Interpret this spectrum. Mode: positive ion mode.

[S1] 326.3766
# >50%
326.376 [C22H48N+ precursor]
# 20-50%
186.221 [C12H28N+]
# <5%
268.277; 255.126; 245.964; 232.089; 229.107; 187.221; 184.214; 167.146; 123.042; 98.990; 85.101 [C6H13+]
Didecyl-dimethylammonium, CCCCCCCCCC[N+](C)(C)CCCCCCCCCC or a close isomer (C22H48N, [M]+). Class: Organonitrogen compounds. Observed at 11.8 min.
Chance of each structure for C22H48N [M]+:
Didecyl-dimethylammonium, CCCCCCCCCC[N+](C)(C)CCCCCCCCCC: 0.91
something else: 0.09

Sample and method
Instrument: impact
Preparation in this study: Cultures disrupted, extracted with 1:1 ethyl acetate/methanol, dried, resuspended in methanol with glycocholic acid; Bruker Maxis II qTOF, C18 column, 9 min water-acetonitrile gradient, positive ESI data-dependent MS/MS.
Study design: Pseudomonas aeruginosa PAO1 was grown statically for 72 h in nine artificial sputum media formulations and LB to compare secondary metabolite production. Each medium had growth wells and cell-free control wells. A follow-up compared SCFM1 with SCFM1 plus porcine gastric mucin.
Run type: medium control
Setting: static 24-well plate, 37 C
Time: 72 h
Medium: ASMDM artificial sputum medium
Title: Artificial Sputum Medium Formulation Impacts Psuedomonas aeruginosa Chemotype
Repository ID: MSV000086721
